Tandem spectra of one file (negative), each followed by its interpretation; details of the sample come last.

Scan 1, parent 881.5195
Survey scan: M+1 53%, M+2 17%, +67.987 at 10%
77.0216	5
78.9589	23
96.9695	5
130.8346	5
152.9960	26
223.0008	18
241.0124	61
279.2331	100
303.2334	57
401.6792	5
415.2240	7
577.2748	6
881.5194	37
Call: Head-group and chain ions give phosphatidylinositol: PI 18:2_20:4, C47H79O13P, [M-H]-. Double-bond positions are not determined. Retention 766 s. Energy setting: 30.
Annotated peaks: 881.5194 = C47H78O13P- (precursor) | 303.2334 = C20H31O2- | 279.2331 = C18H31O2- | 241.0124 = C6H10O8P- | 223.0008 = C6H8O7P- | 152.9960 = C3H6O5P- | 96.9695 = H2O4P- | 78.9589 = O3P-

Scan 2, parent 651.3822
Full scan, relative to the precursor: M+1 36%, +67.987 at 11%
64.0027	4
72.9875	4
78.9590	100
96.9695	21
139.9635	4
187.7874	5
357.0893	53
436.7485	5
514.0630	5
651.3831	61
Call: Ion C39H56O6P-; neutral C39H57O6P, RDBE 12; structure open. Retention 584 s. Energy setting: 30.
Annotated peaks: 651.3831 = C39H56O6P- (precursor) | 357.0893 = C19H18O5P- | 96.9695 = H2O4P- | 78.9590 = O3P-

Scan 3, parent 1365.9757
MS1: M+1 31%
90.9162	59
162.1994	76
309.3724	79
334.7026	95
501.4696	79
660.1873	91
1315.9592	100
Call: Unassigned. Retention 690 s. Energy setting: 30.

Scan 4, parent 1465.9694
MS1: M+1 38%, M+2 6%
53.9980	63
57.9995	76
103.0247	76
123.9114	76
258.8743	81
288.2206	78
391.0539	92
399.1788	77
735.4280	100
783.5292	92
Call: Unknown. Retention 527 s. Energy setting: 30.

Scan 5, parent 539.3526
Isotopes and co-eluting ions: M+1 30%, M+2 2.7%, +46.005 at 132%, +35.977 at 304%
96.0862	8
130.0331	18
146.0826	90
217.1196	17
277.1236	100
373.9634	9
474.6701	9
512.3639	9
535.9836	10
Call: Ion C29H51N2O5S-, likely [M-H]- of C29H52N2O5S; structure open. (p = 0.91). Retention 503 s. Energy setting: 30.
Annotated peaks: 217.1196 = C9H17N2O4- | 146.0826 = C6H12NO3- | 130.0331 = C5H8NOS-
Possible structures for C29H52N2O5S [M-H]- (probability): CCCCCC=CCC=CCCCCCCCC(=O)SCCNC(=O)CCNC(=O)C(O)C(C)(C)CO (in silico): 14% | CCCCCC=CCC=CCCCCCCCC(=O)OCC(C)(C)C(O)C(=O)NCCC(=O)NCCS (in silico): 5% | none of these: 81%

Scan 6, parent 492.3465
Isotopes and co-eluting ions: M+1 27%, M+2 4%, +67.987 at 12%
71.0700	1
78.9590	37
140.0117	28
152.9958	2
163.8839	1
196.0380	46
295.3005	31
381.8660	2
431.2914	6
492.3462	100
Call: Ion formula C25H51NO6P-; adduct and structure open. (p = 1.00). Retention 633 s. Energy setting: 30.
Annotated peaks: 492.3462 = C25H51NO6P- (precursor) | 295.3005 = C20H39O- | 196.0380 = C5H11NO5P- | 152.9958 = C3H6O5P- | 140.0117 = C2H7NO4P- | 78.9590 = O3P-

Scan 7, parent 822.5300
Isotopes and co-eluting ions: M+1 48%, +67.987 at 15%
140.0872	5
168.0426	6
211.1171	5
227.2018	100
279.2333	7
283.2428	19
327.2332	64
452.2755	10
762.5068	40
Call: Level 3: PC 14:0_22:6 | C44H76NO8P | [M+HCOO]-. Retention 815 s. Energy setting: 30.
Annotated peaks: 762.5068 = C43H73NO8P- (loss of C2H4O2) | 327.2332 = C22H31O2- | 283.2428 = C21H31- | 279.2333 = C18H31O2- | 227.2018 = C14H27O2- | 168.0426 = C4H11NO4P-

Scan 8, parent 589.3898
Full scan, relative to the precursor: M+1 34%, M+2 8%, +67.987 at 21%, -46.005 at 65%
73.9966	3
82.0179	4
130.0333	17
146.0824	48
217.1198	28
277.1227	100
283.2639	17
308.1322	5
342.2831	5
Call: Ion formula C30H57N2O7S-; adduct and structure open. Likely class: Fatty Acyls. (p = 0.98). Retention 652 s. Energy setting: 30.
Annotated peaks: 342.2831 = C20H40NOS- | 308.1322 = C16H22NO3S- | 283.2639 = C18H35O2- | 217.1198 = C9H17N2O4- | 146.0824 = C6H12NO3- | 130.0333 = C5H8NOS-

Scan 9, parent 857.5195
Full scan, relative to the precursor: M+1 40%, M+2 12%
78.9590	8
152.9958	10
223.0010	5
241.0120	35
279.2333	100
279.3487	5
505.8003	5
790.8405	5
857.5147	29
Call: Head-group and chain ions give phosphatidylinositol: PI 18:2_18:2, C45H79O13P, [M-H]-. Double-bond positions are not determined. Retention 790 s. Energy setting: 30.
Annotated peaks: 857.5147 = C45H78O13P- (precursor) | 279.2333 = C18H31O2- | 241.0120 = C6H10O8P- | 223.0010 = C6H8O7P- | 152.9958 = C3H6O5P- | 78.9590 = O3P-

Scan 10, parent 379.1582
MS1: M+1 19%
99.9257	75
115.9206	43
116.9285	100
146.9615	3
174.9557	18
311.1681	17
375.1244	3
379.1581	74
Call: No annotation. Retention 531 s. Energy setting: 30.

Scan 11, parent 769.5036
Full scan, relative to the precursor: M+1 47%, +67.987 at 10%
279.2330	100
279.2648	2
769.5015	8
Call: Level 3: PG 18:2_18:2 | C42H75O10P | [M-H]-. Retention 741 s. Energy setting: 30.
Annotated peaks: 769.5015 = C42H74O10P- (precursor) | 279.2330 = C18H31O2-

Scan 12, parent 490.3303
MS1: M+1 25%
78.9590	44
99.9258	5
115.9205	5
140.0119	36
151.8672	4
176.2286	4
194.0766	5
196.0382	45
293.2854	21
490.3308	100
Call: Ion formula C25H49NO6P-; adduct and structure open. (p = 0.99). Retention 512 s. Energy setting: 30.
Annotated peaks: 490.3308 = C25H49NO6P- (precursor) | 293.2854 = C20H37O- | 196.0382 = C5H11NO5P- | 140.0119 = C2H7NO4P- | 78.9590 = O3P-

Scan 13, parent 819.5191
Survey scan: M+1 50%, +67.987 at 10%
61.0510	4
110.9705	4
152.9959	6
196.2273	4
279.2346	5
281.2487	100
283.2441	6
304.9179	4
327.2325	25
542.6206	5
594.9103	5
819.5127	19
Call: Fragments are those of a phosphatidylglycerol (or its isomer BMP). Mass fits PG 18:1_22:6, C46H77O10P, as [M-H]-. Chain lengths come from the fragments; sn-positions and double-bond positions are open. Retention 787 s. Energy setting: 30.
Annotated peaks: 819.5127 = C46H76O10P- (precursor) | 327.2325 = C22H31O2- | 281.2487 = C18H33O2- | 152.9959 = C3H6O5P-

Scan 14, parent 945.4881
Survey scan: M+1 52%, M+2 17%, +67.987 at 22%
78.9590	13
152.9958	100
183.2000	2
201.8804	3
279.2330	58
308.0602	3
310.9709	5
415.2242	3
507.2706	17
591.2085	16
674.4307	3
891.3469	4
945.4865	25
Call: DLCL 36:4, CCCCCC=CC=CCCCCCCCCC(=O)OCC(O)COP(=O)(O)OCC(O)COP(=O)(O)OCC(O)COC(=O)CCCCCCCCC=CC=CCCCCC or a close isomer (C45H82O15P2, [M+Na-2H]-). Likely class: Glycerophospholipids. This ion alone may not settle the call. (p = 0.92). Retention 586 s. Energy setting: 30.
Annotated peaks: 945.4865 = C45H80NaO15P2- (precursor) | 310.9709 = C6H10NaO9P2- | 279.2330 = C18H31O2- | 78.9590 = O3P-

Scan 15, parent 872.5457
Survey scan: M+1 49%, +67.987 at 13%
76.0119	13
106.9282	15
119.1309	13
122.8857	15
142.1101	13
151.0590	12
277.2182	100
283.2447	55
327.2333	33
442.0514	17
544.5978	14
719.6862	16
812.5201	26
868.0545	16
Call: Lipid: PC 18:3_22:6 (C48H78NO8P, [M+HCOO]-). Retention 753 s. Energy setting: 30.
Annotated peaks: 327.2333 = C22H31O2-

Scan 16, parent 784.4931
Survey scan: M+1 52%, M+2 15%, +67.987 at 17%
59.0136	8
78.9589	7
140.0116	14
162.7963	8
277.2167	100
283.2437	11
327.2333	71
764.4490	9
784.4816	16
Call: phosphatidylethanolamine; PE 18:3_22:6; C45H72NO8P; [M-H]-. Retention 806 s. Energy setting: 30.
Annotated peaks: 327.2333 = C22H31O2- | 283.2437 = C21H31- | 277.2167 = C18H29O2- | 140.0116 = C2H7NO4P- | 78.9589 = O3P- | 59.0136 = C2H3O2-

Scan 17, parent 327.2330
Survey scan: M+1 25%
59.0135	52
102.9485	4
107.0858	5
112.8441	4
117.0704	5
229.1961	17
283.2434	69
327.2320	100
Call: [M-H]- of FA 22:6, C22H32O2. (p = 0.95). Retention 482 s. Energy setting: 30.
Annotated peaks: 327.2320 = C22H31O2- (precursor) | 283.2434 = C21H31- (loss of CO2) | 229.1961 = C17H25- (loss of C5H6O2) | 117.0704 = C9H9- | 107.0858 = C8H11- | 59.0135 = C2H3O2-

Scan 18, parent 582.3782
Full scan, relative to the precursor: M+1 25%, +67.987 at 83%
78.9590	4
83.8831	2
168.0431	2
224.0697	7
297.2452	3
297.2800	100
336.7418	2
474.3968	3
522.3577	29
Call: LPC 19:0, C27H56NO7P, [M+HCOO]-; lysophosphatidylcholine by its class-specific fragments. Retention 494 s. Energy setting: 30.
Annotated peaks: 522.3577 = C26H53NO7P- (loss of C2H4O2) | 297.2800 = C19H37O2- | 224.0697 = C7H15NO5P-

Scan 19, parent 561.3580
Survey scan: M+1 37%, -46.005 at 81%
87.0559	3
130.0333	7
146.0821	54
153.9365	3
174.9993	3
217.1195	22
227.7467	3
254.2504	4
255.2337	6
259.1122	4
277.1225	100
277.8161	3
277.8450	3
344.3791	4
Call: Ion formula C28H53N2O7S-; adduct and structure open. (p = 0.91). Retention 529 s. Energy setting: 30.
Annotated peaks: 255.2337 = C16H31O2- | 217.1195 = C9H17N2O4- | 146.0821 = C6H12NO3- | 130.0333 = C5H8NOS-

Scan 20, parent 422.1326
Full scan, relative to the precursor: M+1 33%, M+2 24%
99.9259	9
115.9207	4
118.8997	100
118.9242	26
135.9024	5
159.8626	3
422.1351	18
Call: No annotation. Retention 500 s. Energy setting: 30.

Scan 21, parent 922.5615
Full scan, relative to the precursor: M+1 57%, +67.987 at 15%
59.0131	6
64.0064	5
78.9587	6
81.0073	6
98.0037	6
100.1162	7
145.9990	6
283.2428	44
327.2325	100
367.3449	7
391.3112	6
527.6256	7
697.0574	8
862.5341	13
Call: PC 22:6_22:6, C52H80NO8P, [M+HCOO]-; phosphatidylcholine by its class-specific fragments. Double-bond positions are not determined. Retention 787 s. Energy setting: 30.
Annotated peaks: 327.2325 = C22H31O2- | 283.2428 = C21H31- | 78.9587 = O3P- | 59.0131 = C2H3O2-

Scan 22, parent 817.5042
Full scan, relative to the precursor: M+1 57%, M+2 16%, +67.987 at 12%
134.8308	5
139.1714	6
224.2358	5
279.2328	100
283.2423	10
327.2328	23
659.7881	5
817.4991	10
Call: Ion C46H74O10P-, likely [M-H]- of C46H75O10P; structure open. (p = 0.98). Retention 682 s. Energy setting: 30.
Annotated peaks: 817.4991 = C46H74O10P- (precursor) | 327.2328 = C22H31O2- | 283.2423 = C21H31- | 279.2328 = C18H31O2-

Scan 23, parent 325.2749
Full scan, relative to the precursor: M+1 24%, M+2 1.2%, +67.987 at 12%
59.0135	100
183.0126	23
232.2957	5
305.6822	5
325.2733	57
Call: Ion formula C20H37O3-; adduct and structure open. (p = 0.99). Retention 538 s. Energy setting: 30.
Annotated peaks: 325.2733 = C20H37O3- (precursor) | 59.0135 = C2H3O2-

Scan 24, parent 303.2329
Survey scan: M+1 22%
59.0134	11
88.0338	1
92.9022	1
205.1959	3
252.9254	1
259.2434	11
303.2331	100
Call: Ion C20H31O2-, likely [M-H]- of C20H32O2; structure open. (p = 0.96). Retention 510 s. Energy setting: 30.
Annotated peaks: 303.2331 = C20H31O2- (precursor) | 259.2434 = C19H31- (loss of CO2) | 205.1959 = C15H25- (loss of C5H6O2) | 59.0134 = C2H3O2-

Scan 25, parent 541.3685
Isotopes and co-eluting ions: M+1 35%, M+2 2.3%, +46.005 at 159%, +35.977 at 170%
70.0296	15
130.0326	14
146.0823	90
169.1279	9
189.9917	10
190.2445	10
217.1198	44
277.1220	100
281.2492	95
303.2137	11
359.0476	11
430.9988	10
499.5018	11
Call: Ion C29H53N2O5S-, likely [M-H]- of C29H54N2O5S; structure open. (p = 0.93). Retention 537 s. Energy setting: 30.
Annotated peaks: 281.2492 = C18H33O2- | 277.1220 = C11H21N2O4S- | 217.1198 = C9H17N2O4- | 146.0823 = C6H12NO3- | 130.0326 = C5H8NOS- | 70.0296 = C3H4NO-

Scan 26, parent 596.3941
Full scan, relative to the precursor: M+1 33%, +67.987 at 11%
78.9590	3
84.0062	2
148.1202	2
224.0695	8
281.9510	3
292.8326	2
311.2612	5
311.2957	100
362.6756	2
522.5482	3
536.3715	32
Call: Lipid: LPC 20:0 (C28H58NO7P, [M+HCOO]-). Retention 547 s. Energy setting: 30.
Annotated peaks: 536.3715 = C27H55NO7P- (loss of C2H4O2) | 311.2957 = C20H39O2- | 224.0695 = C7H15NO5P-

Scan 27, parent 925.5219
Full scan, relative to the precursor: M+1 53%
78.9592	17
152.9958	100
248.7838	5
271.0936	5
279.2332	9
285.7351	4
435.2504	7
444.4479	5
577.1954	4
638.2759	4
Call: Ion C45H83O15P2-, likely [M-H]- of C45H84O15P2; structure open. (p = 0.90). Retention 625 s. Energy setting: 30.
Annotated peaks: 435.2504 = C21H40O7P- | 279.2332 = C18H31O2- | 152.9958 = C3H6O5P- | 78.9592 = O3P-
Possible structures for C45H84O15P2 [M-H]- (probability): CCCCCC=CCC=CCCCCCCCC(=O)OCC(O)COP(=O)(O)OCC(O)COP(=O)(O)OCC(O)COC(=O)CCCCCCCCCC=CCCCCCC: 30% | CCCCCC=CCC=CCCCCCCCCCC(=O)OCC(O)COP(=O)(O)OCC(O)COP(=O)(O)OCC(O)COC(=O)CCCCCCCC=CCCCCCC: 5% | none of these: 65%

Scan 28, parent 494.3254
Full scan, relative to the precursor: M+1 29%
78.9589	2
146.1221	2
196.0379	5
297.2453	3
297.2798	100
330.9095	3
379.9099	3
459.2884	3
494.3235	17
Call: Lipid: LPE 19:0 (C24H50NO7P, [M-H]-). Retention 517 s. Energy setting: 30.
Annotated peaks: 494.3235 = C24H49NO7P- (precursor) | 297.2798 = C19H37O2- | 196.0379 = C5H11NO5P-

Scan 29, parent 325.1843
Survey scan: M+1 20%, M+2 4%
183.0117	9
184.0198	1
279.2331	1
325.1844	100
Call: Ion C18H29O3S-, likely [M-H]- of C18H30O3S; structure open. (p = 1.00). Retention 528 s. Energy setting: 30.
Annotated peaks: 325.1844 = C18H29O3S- (precursor) | 183.0117 = C8H7O3S-
Possible structures for C18H30O3S [M-H]- (probability): 4-dodecan-3-ylbenzenesulfonic acid, CCCCCCCCCC(CC)c1ccc(S(=O)(=O)O)cc1: 19% | 4-dodecan-2-ylbenzenesulfonic acid, CCCCCCCCCCC(C)c1ccc(S(=O)(=O)O)cc1: 7% | Dodecylbenzenesulfonic acid, CCCCCCCCCCCCc1ccc(S(=O)(=O)O)cc1: 6% | none of these: 68%

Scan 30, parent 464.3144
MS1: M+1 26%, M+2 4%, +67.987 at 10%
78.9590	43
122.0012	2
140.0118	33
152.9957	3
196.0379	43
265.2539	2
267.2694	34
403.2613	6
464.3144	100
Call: Ion formula C23H47NO6P-; adduct and structure open. (p = 1.00). Retention 513 s. Energy setting: 30.
Annotated peaks: 464.3144 = C23H47NO6P- (precursor) | 403.2613 = C21H40O5P- (loss of C2H7NO) | 267.2694 = C18H35O- | 196.0379 = C5H11NO5P- | 152.9957 = C3H6O5P- | 140.0118 = C2H7NO4P- | 78.9590 = O3P-

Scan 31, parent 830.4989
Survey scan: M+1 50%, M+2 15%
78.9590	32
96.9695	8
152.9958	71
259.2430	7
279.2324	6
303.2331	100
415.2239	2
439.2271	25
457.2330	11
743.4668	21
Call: Head-group and chain ions give phosphatidylserine: PS 20:4_20:4, C46H74NO10P, [M-H]-. Retention 754 s. Energy setting: 30.
Annotated peaks: 743.4668 = C43H68O8P- (loss of C3H5NO2) | 439.2271 = C30H31O3- | 303.2331 = C20H31O2- | 279.2324 = C18H31O2- | 259.2430 = C19H31- | 152.9958 = C3H6O5P- | 96.9695 = H2O4P- | 78.9590 = O3P-

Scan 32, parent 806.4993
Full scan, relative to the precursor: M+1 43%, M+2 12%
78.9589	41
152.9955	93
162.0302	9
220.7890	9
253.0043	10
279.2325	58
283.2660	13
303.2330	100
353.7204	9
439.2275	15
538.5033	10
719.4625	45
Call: phosphatidylserine; PS 18:2_20:4; C44H74NO10P; [M-H]-. Retention 773 s. Energy setting: 30.
Annotated peaks: 439.2275 = C30H31O3- | 303.2330 = C20H31O2- | 279.2325 = C18H31O2- | 152.9955 = C3H6O5P- | 78.9589 = O3P-

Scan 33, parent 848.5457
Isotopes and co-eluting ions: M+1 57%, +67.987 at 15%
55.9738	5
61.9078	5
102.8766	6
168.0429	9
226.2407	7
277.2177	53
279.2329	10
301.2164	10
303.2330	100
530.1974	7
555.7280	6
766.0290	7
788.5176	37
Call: Ion C47H79NO10P-, likely [M+HCOO]- of C46H78NO8P; structure open. (p = 0.95). Retention 798 s. Energy setting: 30.
Annotated peaks: 303.2330 = C20H31O2- | 301.2164 = C20H29O2- | 279.2329 = C18H31O2- | 277.2177 = C18H29O2- | 168.0429 = C4H11NO4P-

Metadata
Instrument: Thermo Q Exactive Orbitrap
Method: negative mode
Run type: pooled QC
Run details: chromatography: Reversed phase; Imtakt Cadenza CD-C18 (150 x 2.1mm, 3um); material: Heart; treatment: High Fat Diet; sample source: Heart
Data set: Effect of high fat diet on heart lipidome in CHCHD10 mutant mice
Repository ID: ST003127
